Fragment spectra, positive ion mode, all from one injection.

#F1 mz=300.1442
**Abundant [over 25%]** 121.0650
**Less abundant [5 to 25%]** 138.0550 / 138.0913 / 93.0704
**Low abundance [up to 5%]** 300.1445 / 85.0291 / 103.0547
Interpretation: Ion C14H22NO6+, likely [M+H]+ of C14H21NO6; structure open. CE 27.5.
Ranked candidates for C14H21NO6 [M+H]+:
  NCCc1ccc(OC2OC(CO)C(O)C(O)C2O)cc1 (in silico), p=15%
  something else, p=85%
Peak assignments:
  93.0704 = C7H9+
  121.0650 = C8H9O+ (C6H13NO5 lost)
  138.0550 = C7H8NO2+ (C7H14O4 lost)
  138.0913 = C8H12NO+ (C6H10O5 lost)
  300.1445 = C14H22NO6+ precursor

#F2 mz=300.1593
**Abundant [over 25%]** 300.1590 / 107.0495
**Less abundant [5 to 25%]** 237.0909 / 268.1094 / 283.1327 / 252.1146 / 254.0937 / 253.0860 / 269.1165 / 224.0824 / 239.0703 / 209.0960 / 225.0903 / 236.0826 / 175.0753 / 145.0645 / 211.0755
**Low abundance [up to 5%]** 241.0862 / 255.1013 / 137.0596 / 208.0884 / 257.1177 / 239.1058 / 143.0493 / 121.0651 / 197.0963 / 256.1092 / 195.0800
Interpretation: Ion formula C18H22NO3+; adduct and structure open. CE 27.5.
Peak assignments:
  107.0495 = C7H7O+ (C11H15NO2 lost)
  121.0651 = C8H9O+ (C10H13NO2 lost)
  137.0596 = C8H9O2+ (C10H13NO lost)
  143.0493 = C10H7O+ (C8H15NO2 lost)
  145.0645 = C10H9O+ (C8H13NO2 lost)
  175.0753 = C11H11O2+ (C7H11NO lost)
  195.0800 = C14H11O+ (C4H11NO2 lost)
  197.0963 = C14H13O+ (C4H9NO2 lost)
  209.0960 = C15H13O+ (C3H9NO2 lost)
  211.0755 = C14H11O2+ (C4H11NO lost)
  225.0903 = C15H13O2+ (C3H9NO lost)
  236.0826 = C16H12O2+•
  237.0909 = C16H13O2+ (C2H9NO lost)
  241.0862 = C15H13O3+ (C3H9N lost)
  252.1146 = C17H16O2+•
  254.0937 = C16H14O3+•
  255.1013 = C16H15O3+ (C2H7N lost)
  257.1177 = C16H17O3+ (C2H5N lost)
  268.1094 = C17H16O3+•
  283.1327 = C18H19O3+ (NH3 lost)
  300.1590 = C18H22NO3+ precursor

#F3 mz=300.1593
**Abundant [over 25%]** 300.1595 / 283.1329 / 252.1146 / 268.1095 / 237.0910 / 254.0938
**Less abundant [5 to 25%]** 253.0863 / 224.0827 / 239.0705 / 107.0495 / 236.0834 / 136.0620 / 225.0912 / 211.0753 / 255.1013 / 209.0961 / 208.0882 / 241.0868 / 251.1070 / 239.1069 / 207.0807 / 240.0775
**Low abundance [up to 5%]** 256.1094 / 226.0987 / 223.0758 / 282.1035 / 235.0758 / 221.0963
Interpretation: Ion formula C18H22NO3+; adduct and structure open. CE 27.5.
Peak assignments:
  107.0495 = C7H7O+ (C11H15NO2 lost)
  207.0807 = C15H11O+ (C3H11NO2 lost)
  208.0882 = C15H12O+•
  209.0961 = C15H13O+ (C3H9NO2 lost)
  211.0753 = C14H11O2+ (C4H11NO lost)
  221.0963 = C16H13O+ (C2H9NO2 lost)
  223.0758 = C15H11O2+ (C3H11NO lost)
  224.0827 = C15H12O2+•
  225.0912 = C15H13O2+ (C3H9NO lost)
  226.0987 = C15H14O2+•
  236.0834 = C16H12O2+•
  237.0910 = C16H13O2+ (C2H9NO lost)
  239.1069 = C16H15O2+ (C2H7NO lost)
  240.0775 = C15H12O3+•
  241.0868 = C15H13O3+ (C3H9N lost)
  251.1070 = C17H15O2+ (CH7NO lost)
  252.1146 = C17H16O2+•
  254.0938 = C16H14O3+•
  255.1013 = C16H15O3+ (C2H7N lost)
  256.1094 = C16H16O3+•
  268.1095 = C17H16O3+•
  283.1329 = C18H19O3+ (NH3 lost)
  300.1595 = C18H22NO3+ precursor

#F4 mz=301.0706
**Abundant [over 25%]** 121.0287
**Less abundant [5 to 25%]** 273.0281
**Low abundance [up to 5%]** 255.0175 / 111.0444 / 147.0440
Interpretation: Ion formula C16H13O6+; adduct and structure open. CE 27.5.
Peak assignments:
  121.0287 = C7H5O2+ (C9H8O4 lost)

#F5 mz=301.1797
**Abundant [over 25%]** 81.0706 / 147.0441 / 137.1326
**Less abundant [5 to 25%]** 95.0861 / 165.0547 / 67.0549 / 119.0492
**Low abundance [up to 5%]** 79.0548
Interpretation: Ion C19H25O3+, likely [M+H]+ of C19H24O3; structure open. Class: Cinnamic acids and derivatives. CE 27.5.
Ranked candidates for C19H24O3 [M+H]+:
  CC1(C)C2CCC1(C)C(OC(=O)C=Cc1ccc(O)cc1)C2, p=35%
  CC12CCC(C(OC(=O)C=Cc3ccc(O)cc3)C1)C2(C)C, p=17%
  CC12CCC(C1)C(C)(C)C2OC(=O)C=Cc1ccc(O)cc1, p=6%
  something else, p=42%
Peak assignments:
  67.0549 = C5H7+
  79.0548 = C6H7+
  81.0706 = C6H9+
  95.0861 = C7H11+
  119.0492 = C8H7O+ (C11H18O2 lost)
  137.1326 = C10H17+ (C9H8O3 lost)
  147.0441 = C9H7O2+ (C10H18O lost)
  165.0547 = C9H9O3+ (C10H16 lost)

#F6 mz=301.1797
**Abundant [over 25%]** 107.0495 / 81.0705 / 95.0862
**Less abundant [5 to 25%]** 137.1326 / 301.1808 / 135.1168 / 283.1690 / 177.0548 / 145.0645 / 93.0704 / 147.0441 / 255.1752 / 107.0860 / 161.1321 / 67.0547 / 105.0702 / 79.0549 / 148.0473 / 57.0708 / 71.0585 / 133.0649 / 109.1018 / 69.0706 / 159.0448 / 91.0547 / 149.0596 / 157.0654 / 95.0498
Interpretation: Ion formula C19H25O3+; adduct and structure open. CE 27.5.
Peak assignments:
  57.0708 = C4H9+
  67.0547 = C5H7+
  69.0706 = C5H9+
  79.0549 = C6H7+
  81.0705 = C6H9+
  91.0547 = C7H7+
  93.0704 = C7H9+
  95.0498 = C6H7O+
  95.0862 = C7H11+
  105.0702 = C8H9+ (C11H16O3 lost)
  107.0495 = C7H7O+ (C12H18O2 lost)
  107.0860 = C8H11+ (C11H14O3 lost)
  109.1018 = C8H13+ (C11H12O3 lost)
  133.0649 = C9H9O+ (C10H16O2 lost)
  135.1168 = C10H15+ (C9H10O3 lost)
  137.1326 = C10H17+ (C9H8O3 lost)
  145.0645 = C10H9O+ (C9H16O2 lost)
  147.0441 = C9H7O2+ (C10H18O lost)
  149.0596 = C9H9O2+ (C10H16O lost)
  157.0654 = C11H9O+ (C8H16O2 lost)
  159.0448 = C10H7O2+ (C9H18O lost)
  161.1321 = C12H17+ (C7H8O3 lost)
  177.0548 = C10H9O3+ (C9H16 lost)
  255.1752 = C18H23O+ (CH2O2 lost)
  283.1690 = C19H23O2+ (H2O lost)
  301.1808 = C19H25O3+ precursor

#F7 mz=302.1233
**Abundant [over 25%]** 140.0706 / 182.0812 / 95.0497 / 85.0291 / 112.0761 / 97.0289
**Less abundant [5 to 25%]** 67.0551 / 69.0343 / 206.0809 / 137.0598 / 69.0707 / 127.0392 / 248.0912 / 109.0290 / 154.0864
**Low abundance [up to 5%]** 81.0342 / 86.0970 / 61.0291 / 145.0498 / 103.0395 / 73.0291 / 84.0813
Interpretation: Ion formula C13H20NO7+; adduct and structure open. CE 27.5.
Peak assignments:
  61.0291 = C2H5O2+
  67.0551 = C5H7+
  69.0343 = C4H5O+
  69.0707 = C5H9+
  81.0342 = C5H5O+
  85.0291 = C4H5O2+
  86.0970 = C5H12N+
  95.0497 = C6H7O+
  97.0289 = C5H5O2+
  109.0290 = C6H5O2+ (C7H15NO5 lost)
  112.0761 = C6H10NO+ (C7H10O6 lost)
  127.0392 = C6H7O3+ (C7H13NO4 lost)
  137.0598 = C8H9O2+ (C5H11NO5 lost)
  140.0706 = C7H10NO2+ (C6H10O5 lost)
  154.0864 = C8H12NO2+ (C5H8O5 lost)
  182.0812 = C9H12NO3+ (C4H8O4 lost)
  206.0809 = C11H12NO3+ (C2H8O4 lost)
  248.0912 = C13H14NO4+ (3 H2O lost)

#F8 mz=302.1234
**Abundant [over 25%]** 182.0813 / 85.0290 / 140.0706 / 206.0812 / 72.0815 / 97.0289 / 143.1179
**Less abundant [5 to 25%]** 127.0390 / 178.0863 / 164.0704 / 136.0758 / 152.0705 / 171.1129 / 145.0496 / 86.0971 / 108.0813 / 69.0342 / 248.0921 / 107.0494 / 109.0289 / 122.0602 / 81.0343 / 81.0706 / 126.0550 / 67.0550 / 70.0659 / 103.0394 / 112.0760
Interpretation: Ion C13H20NO7+, likely [M+H]+ of C13H19NO7; structure open. CE 27.5.
Ranked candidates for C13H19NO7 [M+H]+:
  CCC1=C(C)C(=O)N(C2OC(CO)C(O)C(O)C2O)C1=O, p=35%
  something else, p=65%
Peak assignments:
  67.0550 = C5H7+
  69.0342 = C4H5O+
  70.0659 = C4H8N+
  72.0815 = C4H10N+
  81.0343 = C5H5O+
  81.0706 = C6H9+
  85.0290 = C4H5O2+
  86.0971 = C5H12N+
  97.0289 = C5H5O2+
  103.0394 = C4H7O3+ (C9H13NO4 lost)
  107.0494 = C7H7O+ (C6H13NO6 lost)
  108.0813 = C7H10N+ (C6H10O7 lost)
  109.0289 = C6H5O2+ (C7H15NO5 lost)
  112.0760 = C6H10NO+ (C7H10O6 lost)
  122.0602 = C7H8NO+ (C6H12O6 lost)
  126.0550 = C6H8NO2+ (C7H12O5 lost)
  127.0390 = C6H7O3+ (C7H13NO4 lost)
  136.0758 = C8H10NO+ (C5H10O6 lost)
  140.0706 = C7H10NO2+ (C6H10O5 lost)
  145.0496 = C6H9O4+ (C7H11NO3 lost)
  152.0705 = C8H10NO2+ (C5H10O5 lost)
  164.0704 = C9H10NO2+ (C4H10O5 lost)
  178.0863 = C10H12NO2+ (C3H8O5 lost)
  182.0813 = C9H12NO3+ (C4H8O4 lost)
  206.0812 = C11H12NO3+ (C2H8O4 lost)
  248.0921 = C13H14NO4+ (3 H2O lost)

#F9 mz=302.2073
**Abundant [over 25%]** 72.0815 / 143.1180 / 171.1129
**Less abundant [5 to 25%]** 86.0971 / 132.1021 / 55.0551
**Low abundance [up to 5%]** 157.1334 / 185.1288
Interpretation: Ion C14H28N3O4+, likely [M+H]+ of C14H27N3O4; structure open. CE 27.5.
Ranked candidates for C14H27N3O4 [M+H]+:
  Ala-Val-Ile, CCC(C)C(NC(=O)C(NC(=O)C(C)N)C(C)C)C(=O)O, p=18%
  Ala-Val-Leu, CC(C)CC(NC(=O)C(NC(=O)C(C)N)C(C)C)C(=O)O, p=12%
  something else, p=70%
Peak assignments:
  55.0551 = C4H7+
  72.0815 = C4H10N+
  86.0971 = C5H12N+
  132.1021 = C6H14NO2+ (C8H14N2O2 lost)
  143.1180 = C7H15N2O+ (C7H13NO3 lost)
  157.1334 = C8H17N2O+ (C6H11NO3 lost)
  171.1129 = C8H15N2O2+ (C6H13NO2 lost)

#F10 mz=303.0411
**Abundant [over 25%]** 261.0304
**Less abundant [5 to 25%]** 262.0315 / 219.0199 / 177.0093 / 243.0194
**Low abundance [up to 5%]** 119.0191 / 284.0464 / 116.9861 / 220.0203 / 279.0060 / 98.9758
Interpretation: Not annotated. CE 27.5.

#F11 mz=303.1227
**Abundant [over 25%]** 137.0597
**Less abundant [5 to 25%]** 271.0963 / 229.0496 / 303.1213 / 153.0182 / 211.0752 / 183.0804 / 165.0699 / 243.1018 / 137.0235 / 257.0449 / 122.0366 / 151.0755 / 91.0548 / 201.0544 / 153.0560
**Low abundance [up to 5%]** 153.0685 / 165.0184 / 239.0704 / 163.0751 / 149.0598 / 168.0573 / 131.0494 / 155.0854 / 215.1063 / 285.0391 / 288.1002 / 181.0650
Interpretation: Formula only (level 4): ion C17H19O5+; adduct uncertain. CE 27.5.
Peak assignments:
  91.0548 = C7H7+
  137.0235 = C7H5O3+ (C10H14O2 lost)
  137.0597 = C8H9O2+ (C9H10O3 lost)
  149.0598 = C9H9O2+ (C8H10O3 lost)
  151.0755 = C9H11O2+ (C8H8O3 lost)
  153.0182 = C7H5O4+ (C10H14O lost)
  163.0751 = C10H11O2+ (C7H8O3 lost)
  165.0184 = C8H5O4+ (C9H14O lost)
  165.0699 = C13H9+ (C4H10O5 lost)
  183.0804 = C13H11O+ (C4H8O4 lost)
  201.0544 = C12H9O3+ (C5H10O2 lost)
  211.0752 = C14H11O2+ (C3H8O3 lost)
  229.0496 = C13H9O4+ (C4H10O lost)
  239.0704 = C15H11O3+ (C2H8O2 lost)
  243.1018 = C15H15O3+ (C2H4O2 lost)
  271.0963 = C16H15O4+ (CH4O lost)
  303.1213 = C17H19O5+ precursor

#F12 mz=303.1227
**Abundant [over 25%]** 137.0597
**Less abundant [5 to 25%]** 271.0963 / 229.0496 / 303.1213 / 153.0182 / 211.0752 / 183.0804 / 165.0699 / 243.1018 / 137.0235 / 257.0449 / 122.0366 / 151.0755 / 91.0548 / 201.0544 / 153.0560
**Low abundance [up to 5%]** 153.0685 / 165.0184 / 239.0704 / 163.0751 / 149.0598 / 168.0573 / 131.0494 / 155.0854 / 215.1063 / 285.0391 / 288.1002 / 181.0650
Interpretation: Level 4: C17H19O5+. CE 27.5.
Peak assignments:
  91.0548 = C7H7+
  137.0235 = C7H5O3+ (C10H14O2 lost)
  137.0597 = C8H9O2+ (C9H10O3 lost)
  149.0598 = C9H9O2+ (C8H10O3 lost)
  151.0755 = C9H11O2+ (C8H8O3 lost)
  153.0182 = C7H5O4+ (C10H14O lost)
  163.0751 = C10H11O2+ (C7H8O3 lost)
  165.0184 = C8H5O4+ (C9H14O lost)
  165.0699 = C13H9+ (C4H10O5 lost)
  183.0804 = C13H11O+ (C4H8O4 lost)
  201.0544 = C12H9O3+ (C5H10O2 lost)
  211.0752 = C14H11O2+ (C3H8O3 lost)
  229.0496 = C13H9O4+ (C4H10O lost)
  239.0704 = C15H11O3+ (C2H8O2 lost)
  243.1018 = C15H15O3+ (C2H4O2 lost)
  271.0963 = C16H15O4+ (CH4O lost)
  303.1213 = C17H19O5+ precursor

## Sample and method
Study organism: Michelia maudiae
Instrument: Q Exactive
Title: Reference metabolome of Michelia maudiae, several tissues, redundant spectra removed
